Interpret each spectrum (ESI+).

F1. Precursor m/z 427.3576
{57.070, 15} "C4H9+"
{67.054, 6} "C5H7+"
{69.070, 20} "C5H9+"
{71.086, 14} "C5H11+"
{81.070, 19} "C6H9+"
{83.085, 10} "C6H11+"
{85.101, 10} "C6H13+"
{93.070, 6} "C7H9+"
{95.085, 24} "C7H11+"
{97.065, 25} "C6H9O+"
{97.101, 10} "C7H13+"
{107.085, 11} "C8H11+"
{109.101, 19} "C8H13+"
{111.117, 7} "C8H15+"
{115.076, 6} "C6H11O2+"
{121.101, 9}
{123.117, 11} "C9H15+"
{133.101, 6} "C10H13+"
{135.117, 7} "C10H15+"
{137.132, 6} "C10H17+"
{145.101, 11} "C11H13+"
{147.116, 13} "C11H15+"
{149.133, 6} "C11H17+"
{159.117, 9} "C12H15+"
{161.133, 9} "C12H17+"
{163.148, 5} "C12H19+"
{173.096, 9} "C12H13O+"
{173.133, 6} "C13H17+"
{191.107, 11} "C12H15O2+"
{199.148, 6} "C15H19+"
{241.195, 5} "C18H25+"
{245.154, 5} "C16H21O2+"
{287.201, 6} "C19H27O2+"
{381.352, 20} "C28H45+ (loss of CH2O2)"
{409.345, 21}
{427.356, 100} "precursor"
Result: Composition C29H47O2+; not identified further. Likely class: Steroids and steroid derivatives. Estimated probability 1.00. Retention time: 550 s.

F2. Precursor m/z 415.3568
{57.070, 3} "C4H9+"
{67.054, 2} "C5H7+"
{69.070, 2} "C5H9+"
{71.086, 3} "C5H11+"
{81.070, 10} "C6H9+"
{83.085, 4} "C6H11+"
{85.101, 2} "C6H13+"
{93.070, 2} "C7H9+"
{95.085, 10} "C7H11+"
{97.101, 6} "C7H13+"
{107.085, 4} "C8H11+"
{109.101, 5} "C8H13+"
{111.117, 2} "C8H15+"
{119.085, 12} "C9H11+"
{121.101, 3}
{123.117, 3} "C9H15+"
{125.096, 3}
{133.101, 2} "C10H13+"
{135.080, 2} "C9H11O+"
{135.116, 3} "C10H15+"
{137.132, 2} "C10H17+"
{145.101, 2} "C11H13+"
{147.117, 2} "C11H15+"
{149.132, 2} "C11H17+"
{157.101, 3} "C12H13+"
{159.117, 4} "C12H15+"
{163.112, 2} "C11H15O+"
{175.112, 6} "C12H15O+"
{189.112, 3}
{211.147, 2} "C16H19+"
{253.195, 2}
{374.302, 4}
{379.335, 6} "C28H43+ (loss of 2 H2O)"
{397.346, 10} "C28H45O+ (loss of H2O)"
{398.349, 2}
{415.356, 100} "precursor"
Result: Likely formula C28H46O2 ([M+H]+, ion C28H47O2+). Likely class: Steroids and steroid derivatives. Estimated probability 0.84. Retention time: 551 s.
Chance of each structure for C28H46O2 [M+H]+: 0.12 7-Ketocampesterol, CC(C)C(C)CCC(C)C1CCC2C3C(=O)C=C4CC(O)CCC4(C)C3CCC12C; 0.10 CC(C)C(C)CCC(C)C1CCC2C3C(C=O)=C4CC(O)CCC4(C)C3CCC12C; 0.04 5a-Campestan-3,6-dion, CC(C)C(C)CCC(C)C1CCC2C3CC(=O)C4CC(=O)CCC4(C)C3CCC12C; 0.04 CCC(CCCC1CCC2C3C(=O)C=C4CC(O)CCC4(C)C3CCC12C)C(C)C; 0.03 CC(CCCC(C)(C)C)C1CCC2C3C(=O)C=C4CC(O)CCC4(C)C3CCC12C; 0.67 not listed

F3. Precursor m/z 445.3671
{57.070, 40} "C4H9+"
{67.054, 21} "C5H7+"
{69.070, 41} "C5H9+"
{71.085, 40} "C5H11+"
{81.070, 53} "C6H9+"
{83.086, 25} "C6H11+"
{85.101, 31}
{93.070, 24} "C7H9+"
{95.086, 68} "C7H11+"
{97.065, 11}
{97.101, 26} "C7H13+"
{105.070, 23} "C8H9+"
{107.086, 34} "C8H11+"
{109.101, 55} "C8H13+"
{111.117, 21} "C8H15+"
{119.086, 11} "C9H11+"
{121.101, 24}
{123.117, 40} "C9H15+"
{133.101, 26} "C10H13+"
{135.117, 29} "C10H15+"
{145.101, 38} "C11H13+"
{147.117, 49} "C11H15+"
{149.133, 27} "C11H17+"
{159.117, 42} "C12H15+"
{161.132, 25} "C12H17+"
{163.148, 13} "C12H19+"
{173.133, 12} "C13H17+"
{175.148, 12}
{219.138, 12} "C14H19O2+"
{241.195, 19}
{245.153, 11}
{381.351, 66}
{382.353, 22}
{409.346, 45} "C29H45O+ (loss of 2 H2O)"
{427.357, 100} "C29H47O2+ (loss of H2O)"
{445.368, 21} "precursor"
Result: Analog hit: cholestan-6-oxo-3,5-diol (LMST01010126) | CC(C)CCCC(C)C1CCC2C3CC(=O)C4(O)CC(O)CCC4(C)C3CCC12C | [M+H-H2O]+ | delta +44.0262 | +C2H4O. Ion formula C29H49O3+. The formula is firmer than the structure. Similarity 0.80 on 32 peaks. Retention time: 551 s.

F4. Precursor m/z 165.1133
{59.061, 5} "C2H7N2+"
{83.060, 16} "C4H7N2+ (loss of C4H6N2)"
{84.044, 2}
{107.060, 6} "C6H7N2+ (loss of C2H6N2)"
{124.087, 100} "C6H10N3+ (loss of C2H3N)"
{125.071, 4}
{125.082, 8} "C5H9N4+ (loss of C3H4)"
{125.090, 2}
{142.967, 4}
{148.087, 14} "C8H10N3+ (loss of NH3)"
{165.114, 26} "precursor"
Result: Composition C8H13N4+; not identified further. Estimated probability 1.00. Retention time: 553 s.

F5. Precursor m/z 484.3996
{55.055, 13} "C4H7+"
{57.070, 5} "C4H9+"
{67.054, 4} "C5H7+"
{71.049, 3}
{71.086, 4}
{79.054, 4} "C6H7+"
{81.070, 8} "C6H9+"
{83.049, 6} "C5H7O+"
{83.085, 11} "C6H11+"
{85.065, 24} "C5H9O+"
{93.070, 4}
{95.086, 8} "C7H11+"
{97.065, 3}
{97.101, 5} "C7H13+"
{99.044, 84} "C5H7O2+"
{101.060, 37} "C5H9O2+"
{105.070, 10} "C8H9+"
{107.086, 5} "C8H11+"
{109.101, 3}
{113.060, 29} "C6H9O2+"
{119.086, 5} "C9H11+"
{125.060, 4}
{125.096, 5}
{129.054, 14} "C6H9O3+"
{131.070, 4}
{133.101, 36} "C10H13+"
{147.117, 14} "C11H15+"
{151.112, 12} "C10H15O+"
{157.101, 10} "C12H13+"
{165.127, 8} "C11H17O+"
{175.112, 47} "C12H15O+"
{176.115, 3}
{193.122, 75} "C12H17O2+"
{194.126, 4}
{211.133, 100} "C12H19O3+"
{212.136, 6}
Result: Composition C28H54NO5+; not identified further. Estimated probability 0.96. Retention time: 553 s.

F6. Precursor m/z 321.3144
{55.055, 10} "C4H7+"
{57.070, 13} "C4H9+"
{67.054, 11} "C5H7+"
{69.070, 30} "C5H9+"
{71.049, 2} "C4H7O+"
{71.086, 10} "C5H11+"
{79.054, 2} "C6H7+"
{81.070, 23} "C6H9+"
{83.085, 32} "C6H11+"
{85.065, 3} "C5H9O+"
{85.101, 5} "C6H13+"
{93.070, 4} "C7H9+"
{95.085, 28} "C7H11+"
{97.065, 3} "C6H9O+"
{97.101, 31} "C7H13+"
{99.080, 3} "C6H11O+"
{107.085, 4} "C8H11+"
{109.101, 19} "C8H13+"
{111.080, 3} "C7H11O+"
{111.117, 16} "C8H15+"
{113.096, 2} "C7H13O+"
{121.101, 10}
{123.117, 11} "C9H15+"
{125.096, 2}
{125.132, 5} "C9H17+"
{135.117, 12} "C10H15+"
{137.132, 5} "C10H17+"
{149.132, 8} "C11H17+"
{151.148, 3} "C11H19+"
{163.148, 4} "C12H19+"
{165.164, 2} "C12H21+"
{177.164, 2} "C13H21+"
{205.195, 1} "C15H25+"
{303.304, 20} "C22H39+ (loss of H2O)"
{304.308, 3}
{321.315, 100} "precursor"
Result: Composition C22H41O+; not identified further. Likely class: Fatty Acyls. Estimated probability 1.00. Retention time: 555 s.

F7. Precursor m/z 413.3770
{57.070, 13} "C4H9+"
{69.070, 20} "C5H9+"
{71.086, 18} "C5H11+"
{81.070, 23} "C6H9+"
{83.085, 15} "C6H11+"
{85.101, 13} "C6H13+"
{93.070, 10}
{95.085, 31} "C7H11+"
{97.101, 15} "C7H13+"
{105.070, 16} "C8H9+"
{107.085, 15} "C8H11+"
{109.101, 22} "C8H13+"
{111.117, 12} "C8H15+"
{119.085, 12} "C9H11+"
{121.101, 13}
{123.117, 13} "C9H15+"
{133.101, 17} "C10H13+"
{135.117, 17} "C10H15+"
{145.101, 21} "C11H13+"
{147.117, 21} "C11H15+"
{149.132, 13} "C11H17+"
{159.117, 67} "C12H15+"
{161.132, 37} "C12H17+"
{173.132, 26} "C13H17+"
{175.148, 11} "C13H19+"
{177.127, 19} "C12H17O+"
{187.148, 16} "C14H19+"
{199.148, 21} "C15H19+"
{201.164, 12} "C15H21+"
{213.164, 24} "C16H21+"
{227.179, 9} "C17H23+"
{241.195, 11} "C18H25+"
{255.210, 23} "C19H27+"
{395.367, 100} "C29H47+ (loss of H2O)"
{396.370, 21}
{413.377, 98} "precursor"
Result: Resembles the [M+H-H2O]+ spectrum of 7alpha-Hydroxycholesterol (CC(C)CCCC(C)C1CCC2C3C(O)C=C4CC(O)CCC4(C)C3CCC12C, m/z 385.3465); the precursor differs by +C2H4. That gives C29H49O+. Retention time: 556 s.

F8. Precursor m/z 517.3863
{233.115, 2}
{235.131, 6} "C12H20NaO3+"
{261.146, 100} "C14H22NaO3+"
{262.149, 7}
{517.388, 87} "precursor"
Result: Likely formula C30H54O5 ([M+Na]+, ion C30H54NaO5+). Estimated probability 0.99. Retention time: 560 s.

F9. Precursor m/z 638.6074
{57.070, 6} "C4H9+"
{67.054, 3}
{71.086, 6} "C5H11+"
{73.028, 4} "C3H5O2+"
{81.070, 4} "C6H9+"
{83.086, 3}
{85.101, 3}
{95.085, 5} "C7H11+"
{97.101, 4}
{107.085, 3}
{125.096, 3}
{149.096, 3}
{183.102, 4} "C10H15O3+"
{211.094, 3}
{283.263, 87} "C18H35O2+"
{284.267, 10}
{311.294, 100} "C20H39O2+"
{312.298, 12}
{638.607, 38} "precursor"
Result: Composition C40H80NO4+; not identified further. Estimated probability 0.95. Retention time: 560 s.

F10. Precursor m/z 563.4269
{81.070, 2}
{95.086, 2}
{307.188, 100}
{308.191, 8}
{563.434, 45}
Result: Unassigned. Retention time: 560 s.

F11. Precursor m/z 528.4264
{55.054, 3}
{57.070, 11} "C4H9+"
{59.049, 4}
{70.045, 9}
{79.054, 3}
{81.070, 56} "C6H9+"
{83.049, 9} "C5H7O+"
{83.085, 3}
{89.060, 5}
{93.070, 3}
{95.085, 9} "C7H11+"
{99.044, 4} "C5H7O2+"
{99.081, 4} "C6H11O+"
{101.060, 17} "C5H9O2+"
{107.086, 4}
{109.065, 3}
{109.101, 11} "C8H13+"
{111.080, 4}
{119.085, 5} "C9H11+"
{121.102, 3}
{123.117, 3}
{129.055, 4} "C6H9O3+"
{131.086, 4}
{139.076, 8} "C8H11O2+"
{145.101, 3}
{149.096, 16} "C10H13O+"
{163.112, 14} "C11H15O+"
{167.107, 42} "C10H15O2+"
{181.123, 4} "C11H17O2+"
{191.107, 30} "C12H15O2+"
{197.117, 4}
{209.117, 100} "C12H17O3+"
{210.120, 5}
{227.128, 21} "C12H19O4+"
{493.388, 19} "C30H53O5+ (loss of H2O + NH3)"
{511.398, 5} "C30H55O6+ (loss of NH3)"
Result: Likely formula C30H54O6 ([M+NH4]+, ion C30H58NO6+). Estimated probability 0.96. Retention time: 562 s.

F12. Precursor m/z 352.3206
{55.055, 3}
{57.070, 7} "C4H9+"
{67.054, 14} "C5H7+"
{69.070, 7} "C5H9+"
{71.086, 5} "C5H11+"
{81.070, 20} "C6H9+"
{83.086, 8} "C6H11+"
{88.076, 3}
{93.070, 4}
{95.085, 25} "C7H11+"
{97.065, 2}
{97.101, 5} "C7H13+"
{107.085, 4}
{109.101, 14} "C8H13+"
{119.086, 2}
{121.101, 4}
{123.117, 8} "C9H15+"
{135.117, 2}
{137.132, 5} "C10H17+"
{141.127, 3}
{149.132, 3}
{151.149, 2}
{187.148, 2}
{299.272, 2}
{306.907, 5}
{307.299, 2}
{312.326, 100}
{317.284, 7} "C22H37O+ (loss of H2O + NH3)"
{335.294, 30} "C22H39O2+ (loss of NH3)"
{336.296, 4}
{352.322, 10} "precursor"
Result: Composition C22H42NO2+; not identified further. Estimated probability 0.98. Retention time: 564 s.

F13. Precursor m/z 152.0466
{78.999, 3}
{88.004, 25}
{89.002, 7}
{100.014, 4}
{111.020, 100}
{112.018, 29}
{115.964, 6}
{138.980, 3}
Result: No annotation. Retention time: 567 s.

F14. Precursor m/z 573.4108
{57.070, 2}
{59.049, 2}
{67.054, 2}
{69.070, 2}
{71.085, 2}
{81.070, 6} "C6H9+"
{85.101, 2}
{89.060, 2}
{95.049, 2}
{95.085, 5} "C7H11+"
{107.085, 2}
{109.101, 3}
{135.081, 2}
{135.117, 2}
{161.096, 2}
{291.157, 2}
{299.159, 2}
{315.157, 2}
{316.162, 3}
{317.172, 83} "C17H26NaO4+"
{318.174, 9}
{472.571, 2}
{533.385, 2}
{573.410, 100} "precursor"
Result: Likely formula C33H58O6 ([M+Na]+, ion C33H58NaO6+). Estimated probability 0.94. Retention time: 571 s.

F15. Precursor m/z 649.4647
{55.055, 1} "C4H7+"
{57.070, 2} "C4H9+"
{67.054, 3} "C5H7+"
{69.070, 1} "C5H9+"
{71.086, 2} "C5H11+"
{81.070, 4} "C6H9+"
{83.085, 1} "C6H11+"
{85.101, 1} "C6H13+"
{95.049, 1} "C6H7O+"
{95.085, 2} "C7H11+"
{97.064, 1} "C6H9O+"
{97.101, 3} "C7H13+"
{105.070, 1} "C8H9+"
{107.086, 3} "C8H11+"
{109.101, 5} "C8H13+"
{123.042, 1} "C5H8NaO2+"
{123.080, 1} "C8H11O+"
{123.117, 1} "C9H15+"
{125.096, 3}
{149.096, 2} "C10H13O+"
{151.112, 1} "C10H15O+"
{155.107, 1} "C9H15O2+"
{165.090, 1} "C10H13O2+"
{173.118, 1} "C9H17O3+"
{183.100, 1}
{195.099, 5} "C9H16NaO3+"
{295.152, 1} "C14H24NaO5+"
{309.169, 1} "C17H25O5+"
{371.243, 1} "C20H35O6+"
{375.217, 1}
{393.225, 12} "C20H34NaO6+"
{455.372, 1} "C27H51O5+"
{467.372, 2} "C28H51O5+"
{477.356, 7}
{489.354, 7} "C28H50NaO5+"
{649.464, 100} "precursor"
Result: Likely formula C36H66O8 ([M+Na]+, ion C36H66NaO8+). Estimated probability 0.94. Retention time: 574 s.

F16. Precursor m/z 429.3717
{57.070, 6} "C4H9+"
{67.054, 2} "C5H7+"
{69.070, 5} "C5H9+"
{70.057, 4}
{71.086, 6} "C5H11+"
{81.070, 14} "C6H9+"
{83.086, 4} "C6H11+"
{85.101, 2} "C6H13+"
{93.070, 2} "C7H9+"
{95.085, 13} "C7H11+"
{97.101, 6} "C7H13+"
{107.085, 4} "C8H11+"
{109.101, 8} "C8H13+"
{111.117, 2} "C8H15+"
{119.085, 2} "C9H11+"
{121.101, 3}
{123.116, 4} "C9H15+"
{133.101, 2} "C10H13+"
{135.117, 3} "C10H15+"
{147.116, 2} "C11H15+"
{149.132, 2} "C11H17+"
{157.101, 2} "C12H13+"
{159.117, 6} "C12H15+"
{163.112, 4} "C11H15O+"
{173.132, 2} "C13H17+"
{175.112, 6} "C12H15O+"
{187.149, 2} "C14H19+"
{253.195, 2}
{311.295, 5} "C20H39O2+"
{331.299, 2} "C23H39O+ (loss of C6H10O)"
{383.367, 1} "C28H47+ (loss of CH2O2)"
{388.281, 1}
{393.351, 4} "C29H45+ (loss of 2 H2O)"
{411.361, 13} "C29H47O+ (loss of H2O)"
{412.365, 2}
{429.373, 100} "precursor"
Result: Likely formula C29H48O2 ([M+H]+, ion C29H49O2+). Likely class: Steroids and steroid derivatives. Estimated probability 0.96. Retention time: 575 s.
Chance of each structure for C29H48O2 [M+H]+: 0.46 CCC(CCC(C)C1CCC2C3C(=O)C=C4CC(O)CCC4(C)C3CCC12C)C(C)C; 0.08 Stigmastane-3,6-dione, CCC(CCC(C)C1CCC2C3CC(=O)C4CC(=O)CCC4(C)C3CCC12C)C(C)C; 0.04 CCC(CCC(C)C1CCC2C3C(C=O)=C4CC(O)CCC4(C)C3CCC12C)C(C)C; 0.03 CCC(CCC(C)C1CCC2C3C(=O)C(=O)C4CCCCC4(C)C3CCC12C)C(C)C; 0.39 not listed

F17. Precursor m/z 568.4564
{57.070, 8} "C4H9+"
{81.070, 11} "C6H9+"
{83.085, 7} "C6H11+"
{93.070, 10} "C7H9+"
{95.085, 9} "C7H11+"
{101.060, 11} "C5H9O2+"
{107.085, 9} "C8H11+"
{109.101, 14} "C8H13+"
{111.081, 17} "C7H11O+"
{121.101, 9}
{123.080, 9} "C8H11O+"
{125.060, 10} "C7H9O2+"
{125.096, 17}
{133.101, 16} "C10H13+"
{135.080, 9} "C9H11O+"
{137.096, 7} "C9H13O+"
{139.075, 16} "C8H11O2+"
{139.112, 11} "C9H15O+"
{145.101, 10} "C11H13+"
{149.096, 22} "C10H13O+"
{149.132, 7} "C11H17+"
{151.076, 12} "C9H11O2+"
{151.112, 29} "C10H15O+"
{153.091, 35} "C9H13O2+"
{165.091, 25} "C10H13O2+"
{167.107, 53} "C10H15O2+"
{169.086, 18} "C9H13O3+"
{177.091, 12} "C11H13O2+"
{183.102, 82} "C10H15O3+"
{195.102, 100} "C11H15O3+"
{196.103, 6}
{213.112, 29} "C11H17O4+"
{241.158, 7} "C17H21O+"
{259.170, 17} "C17H23O2+"
{277.180, 49} "C17H25O3+"
{295.190, 51} "C17H27O4+"
Result: Likely formula C33H58O6 ([M+NH4]+, ion C33H62NO6+). Estimated probability 0.97. Retention time: 575 s.

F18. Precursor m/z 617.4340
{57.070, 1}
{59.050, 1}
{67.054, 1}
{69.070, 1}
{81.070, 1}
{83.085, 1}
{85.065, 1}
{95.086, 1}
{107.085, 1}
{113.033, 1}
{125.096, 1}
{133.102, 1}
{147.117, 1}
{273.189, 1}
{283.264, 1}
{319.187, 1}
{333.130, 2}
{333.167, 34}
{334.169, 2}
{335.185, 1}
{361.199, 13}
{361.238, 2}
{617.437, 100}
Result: Unknown. Retention time: 579 s.

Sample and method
Source given for the study: built environment
Instrument: Q Exactive
This injection: extract: 50% ethanol; method: C18 positive ESI Q Exactive Plus
Dataset: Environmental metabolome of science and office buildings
